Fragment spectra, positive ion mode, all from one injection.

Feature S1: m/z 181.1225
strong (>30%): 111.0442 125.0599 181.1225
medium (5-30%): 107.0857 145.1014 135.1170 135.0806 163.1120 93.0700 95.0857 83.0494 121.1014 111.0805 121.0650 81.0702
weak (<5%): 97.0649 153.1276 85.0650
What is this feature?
The ion is C11H17O2+. (p = 1.00). tR 590 s.

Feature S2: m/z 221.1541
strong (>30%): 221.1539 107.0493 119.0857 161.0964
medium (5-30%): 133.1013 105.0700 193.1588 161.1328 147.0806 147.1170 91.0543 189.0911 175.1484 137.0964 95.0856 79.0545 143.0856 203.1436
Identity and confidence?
The ion is C14H21O2+. (p = 1.00). tR 591 s.

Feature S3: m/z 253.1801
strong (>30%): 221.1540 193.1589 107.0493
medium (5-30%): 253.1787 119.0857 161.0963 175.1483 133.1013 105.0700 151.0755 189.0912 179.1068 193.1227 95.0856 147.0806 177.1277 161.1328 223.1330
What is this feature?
The ion is C15H25O3+. (p = 1.00). tR 591 s.

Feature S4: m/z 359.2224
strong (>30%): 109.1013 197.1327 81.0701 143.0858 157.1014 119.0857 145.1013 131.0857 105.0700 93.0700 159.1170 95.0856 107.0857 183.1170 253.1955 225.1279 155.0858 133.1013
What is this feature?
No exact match. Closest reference: Iloprost, CC#CCC(C)C(O)C=CC1C(O)CC2CC(=CCCCC(=O)O)CC21 ([M+H-H2O]+ 343.2268), shifted by +15.9949 (+O). That gives C22H31O4+. Most simply an extra oxygen (hydroxylated or oxidized form), position undetermined. The scaffold is a hypothesis. tR 596 s.

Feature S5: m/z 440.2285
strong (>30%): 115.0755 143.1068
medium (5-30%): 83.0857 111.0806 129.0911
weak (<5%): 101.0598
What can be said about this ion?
Best ion formula, uncertain: C22H34NO8+. This ion alone may not settle the call. (p = 0.69). tR 607 s.

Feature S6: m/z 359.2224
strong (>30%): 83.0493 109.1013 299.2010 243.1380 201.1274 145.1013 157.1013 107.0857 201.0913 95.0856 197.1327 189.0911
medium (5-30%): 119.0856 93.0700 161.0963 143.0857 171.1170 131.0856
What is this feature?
Main product ions: 299.2010 C20H27O2+, 243.1380 C16H19O2+, 109.1013 C8H13+, 83.0493 C5H7O+. The ion is C22H31O4+. (p = 1.00). tR 607 s.

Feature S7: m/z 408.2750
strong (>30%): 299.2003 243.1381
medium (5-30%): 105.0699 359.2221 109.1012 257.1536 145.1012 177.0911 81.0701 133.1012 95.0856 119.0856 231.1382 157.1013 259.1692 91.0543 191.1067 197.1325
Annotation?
C23H38NO5+; most likely C23H34O5 as [M+NH4]+. No structure assigned. (p = 1.00). tR 612 s.

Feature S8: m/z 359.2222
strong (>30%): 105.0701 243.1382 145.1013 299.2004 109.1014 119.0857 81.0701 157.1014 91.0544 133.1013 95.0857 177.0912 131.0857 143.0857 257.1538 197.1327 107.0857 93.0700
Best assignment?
The ion is C22H31O4+. (p = 1.00). tR 613 s.

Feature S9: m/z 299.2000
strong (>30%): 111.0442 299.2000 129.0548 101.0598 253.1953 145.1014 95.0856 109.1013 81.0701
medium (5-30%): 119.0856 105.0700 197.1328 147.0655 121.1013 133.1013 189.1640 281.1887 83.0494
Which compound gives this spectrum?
Fragments: 253.1953 C19H25+, 145.1014 C11H13+, 111.0442 C6H7O2+, 101.0598 C5H9O2+. The ion is C20H27O2+. (p = 1.00). tR 618 s.

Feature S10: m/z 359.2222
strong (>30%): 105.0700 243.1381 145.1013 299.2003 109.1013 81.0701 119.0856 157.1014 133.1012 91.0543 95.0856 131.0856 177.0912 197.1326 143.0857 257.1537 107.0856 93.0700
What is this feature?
The ion is C22H31O4+. (p = 1.00). tR 619 s.

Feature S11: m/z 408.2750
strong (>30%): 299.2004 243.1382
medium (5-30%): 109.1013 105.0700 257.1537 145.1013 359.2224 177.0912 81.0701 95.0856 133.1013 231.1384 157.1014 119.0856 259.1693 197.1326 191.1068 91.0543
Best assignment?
C23H38NO5+; most likely C23H34O5 as [M+NH4]+. No structure assigned. (p = 1.00). tR 619 s.

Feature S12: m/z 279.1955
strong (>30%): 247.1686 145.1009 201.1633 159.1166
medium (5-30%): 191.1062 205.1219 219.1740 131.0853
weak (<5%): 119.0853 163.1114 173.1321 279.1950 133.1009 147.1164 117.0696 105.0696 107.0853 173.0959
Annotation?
The ion is C17H27O3+. (p = 1.00). tR 620 s.

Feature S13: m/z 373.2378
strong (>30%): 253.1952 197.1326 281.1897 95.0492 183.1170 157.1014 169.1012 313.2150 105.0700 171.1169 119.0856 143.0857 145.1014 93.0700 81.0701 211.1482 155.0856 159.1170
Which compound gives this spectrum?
The ion is C23H33O4+. (p = 1.00). tR 621 s.

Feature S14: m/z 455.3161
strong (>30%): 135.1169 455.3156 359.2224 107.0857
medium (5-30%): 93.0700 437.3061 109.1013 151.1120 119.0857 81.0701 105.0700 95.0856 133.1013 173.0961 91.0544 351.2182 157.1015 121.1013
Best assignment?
Peaks explained: 359.2224 C22H31O4+, 135.1169 C10H15+, 107.0857 C8H11+. The ion is C29H43O4+. (p = 1.00). tR 623 s.

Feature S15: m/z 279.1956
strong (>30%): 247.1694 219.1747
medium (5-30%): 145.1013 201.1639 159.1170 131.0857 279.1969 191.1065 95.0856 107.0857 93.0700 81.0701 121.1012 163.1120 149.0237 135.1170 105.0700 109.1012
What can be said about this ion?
Main product ions: 247.1694 C16H23O2+, 219.1747 C15H23O+. The ion is C17H27O3+. (p = 1.00). tR 627 s.

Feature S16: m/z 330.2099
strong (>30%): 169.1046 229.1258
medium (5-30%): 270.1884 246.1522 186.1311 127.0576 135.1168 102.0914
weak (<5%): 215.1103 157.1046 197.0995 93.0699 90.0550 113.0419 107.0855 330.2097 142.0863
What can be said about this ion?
Main product ions: 270.1884 C15H28NOS+, 246.1522 C12H24NO2S+, 229.1258 C12H21O2S+, 169.1046 C10H17S+. C17H32NO3S+; most likely C17H31NO3S as [M+H]+. No structure assigned. Likely class: Carboxylic acids and derivatives. (p = 0.92). tR 629 s.

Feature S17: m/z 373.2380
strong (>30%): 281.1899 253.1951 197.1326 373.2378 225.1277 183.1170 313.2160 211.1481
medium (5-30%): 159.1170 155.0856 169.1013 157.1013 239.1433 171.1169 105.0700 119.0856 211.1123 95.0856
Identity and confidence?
The ion is C23H33O4+. (p = 1.00). tR 637 s.

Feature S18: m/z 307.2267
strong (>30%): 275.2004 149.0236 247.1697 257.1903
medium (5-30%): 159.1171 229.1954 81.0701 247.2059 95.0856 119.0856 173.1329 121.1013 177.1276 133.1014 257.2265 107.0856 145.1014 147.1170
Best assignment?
Main product ions: 275.2004 C18H27O2+, 257.1903 C18H25O+, 247.1697 C16H23O2+, 229.1954 C17H25+, 159.1171 C12H15+, 81.0701 C6H9+. C19H31O3+; most likely C19H30O3 as [M+H]+. No structure assigned. (p = 0.86). tR 638 s.

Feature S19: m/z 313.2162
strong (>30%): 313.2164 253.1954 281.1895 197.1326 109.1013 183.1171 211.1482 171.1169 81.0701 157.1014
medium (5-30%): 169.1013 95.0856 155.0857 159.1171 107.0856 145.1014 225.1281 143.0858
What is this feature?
The ion is C21H29O2+. (p = 1.00). tR 638 s.

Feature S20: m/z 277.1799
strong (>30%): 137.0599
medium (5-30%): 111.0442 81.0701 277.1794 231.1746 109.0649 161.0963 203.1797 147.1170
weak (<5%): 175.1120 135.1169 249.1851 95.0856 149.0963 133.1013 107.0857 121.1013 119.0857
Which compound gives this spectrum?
The ion is C17H25O3+. (p = 1.00). tR 640 s.

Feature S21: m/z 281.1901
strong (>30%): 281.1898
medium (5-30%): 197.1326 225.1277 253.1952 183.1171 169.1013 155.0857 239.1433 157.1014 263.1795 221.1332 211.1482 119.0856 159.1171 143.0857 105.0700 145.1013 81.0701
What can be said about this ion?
Assigned ions: 253.1952 C19H25+, 225.1277 C16H17O+, 197.1326 C15H17+, 183.1171 C14H15+, 169.1013 C13H13+, 155.0857 C12H11+. The ion is C20H25O+. (p = 1.00). tR 641 s.

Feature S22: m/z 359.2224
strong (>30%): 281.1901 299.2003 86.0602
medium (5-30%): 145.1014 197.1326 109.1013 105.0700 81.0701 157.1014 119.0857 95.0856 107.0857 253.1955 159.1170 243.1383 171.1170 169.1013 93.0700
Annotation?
Main product ions: 299.2003 C20H27O2+, 281.1901 C20H25O+. The ion is C22H31O4+. (p = 1.00). tR 641 s.

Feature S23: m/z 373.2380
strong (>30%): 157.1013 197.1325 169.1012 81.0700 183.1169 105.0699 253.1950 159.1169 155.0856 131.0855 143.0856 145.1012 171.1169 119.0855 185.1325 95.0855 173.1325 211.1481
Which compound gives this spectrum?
The ion is C23H33O4+. (p = 1.00). tR 642 s.

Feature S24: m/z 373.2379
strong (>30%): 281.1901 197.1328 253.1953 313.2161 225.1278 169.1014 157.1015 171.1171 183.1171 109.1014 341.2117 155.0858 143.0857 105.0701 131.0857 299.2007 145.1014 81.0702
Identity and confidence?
The ion is C23H33O4+. (p = 0.96). tR 648 s.

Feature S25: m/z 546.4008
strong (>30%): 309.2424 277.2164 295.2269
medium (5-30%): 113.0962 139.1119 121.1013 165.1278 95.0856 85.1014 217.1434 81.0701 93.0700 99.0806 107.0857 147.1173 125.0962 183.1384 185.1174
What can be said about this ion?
C29H56NO8+; most likely C29H52O8 as [M+NH4]+. No structure assigned. (p = 0.98). tR 657 s.

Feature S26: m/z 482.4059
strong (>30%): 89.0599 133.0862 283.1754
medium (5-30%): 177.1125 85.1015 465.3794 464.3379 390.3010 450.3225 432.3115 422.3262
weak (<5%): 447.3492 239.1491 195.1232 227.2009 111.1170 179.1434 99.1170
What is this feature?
Main product ions: 465.3794 C25H53O7+, 283.1754 C12H27O7+, 239.1491 C10H23O6+, 85.1015 C6H13+. C25H56NO7+; most likely C25H52O7 as [M+NH4]+. No structure assigned. Likely class: Organooxygen compounds. (p = 0.97). tR 657 s.
Possible structures for C25H52O7 [M+NH4]+ (probability): CCCCCCCCCCCCCOCCOCCOCCOCCOCCOCCO (0.30); CC(C)CCCCCCCCCCOCCOCCOCCOCCOCCOCCO (0.12); none of these (0.58)

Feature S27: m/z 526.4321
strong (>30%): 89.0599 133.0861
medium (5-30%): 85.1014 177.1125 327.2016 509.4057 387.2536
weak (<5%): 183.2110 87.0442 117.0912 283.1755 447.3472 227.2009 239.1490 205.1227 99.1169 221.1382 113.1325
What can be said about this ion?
C27H60NO8+; most likely C27H56O8 as [M+NH4]+. No structure assigned. (p = 0.97). tR 659 s.
Possible structures for C27H56O8 [M+NH4]+ (probability): CCCCCCCCCCCCCOCCOCCOCCOCCOCCOCCOCCO (0.19); CCCCCCCCCCCC(C)OCCOCCOCCOCCOCCOCCOCCO (in silico) (0.10); none of these (0.71)

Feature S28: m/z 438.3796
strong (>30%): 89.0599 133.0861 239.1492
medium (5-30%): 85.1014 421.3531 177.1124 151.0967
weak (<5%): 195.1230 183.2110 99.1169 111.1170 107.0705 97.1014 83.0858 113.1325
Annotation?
C23H52NO6+; most likely C23H48O6 as [M+NH4]+. No structure assigned. Likely class: Organooxygen compounds. (p = 0.99). tR 659 s.
Possible structures for C23H48O6 [M+NH4]+ (probability): 2-[2-[2-[2-(2-tridecoxyethoxy)ethoxy]ethoxy]ethoxy]ethanol, CCCCCCCCCCCCCOCCOCCOCCOCCOCCO (0.30); none of these (0.70)

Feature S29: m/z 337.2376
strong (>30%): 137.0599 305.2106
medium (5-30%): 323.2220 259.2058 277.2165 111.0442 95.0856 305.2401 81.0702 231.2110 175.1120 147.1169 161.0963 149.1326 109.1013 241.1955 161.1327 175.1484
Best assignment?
Peaks explained: 323.2220 C19H31O4+, 305.2106 C19H29O3+, 259.2058 C18H27O+, 137.0599 C8H9O2+. C20H33O4+; most likely C20H32O4 as [M+H]+. No structure assigned. (p = 0.91). tR 659 s.

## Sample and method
Source given for the study: environmental samples
Acquired on: Q Exactive
Sample: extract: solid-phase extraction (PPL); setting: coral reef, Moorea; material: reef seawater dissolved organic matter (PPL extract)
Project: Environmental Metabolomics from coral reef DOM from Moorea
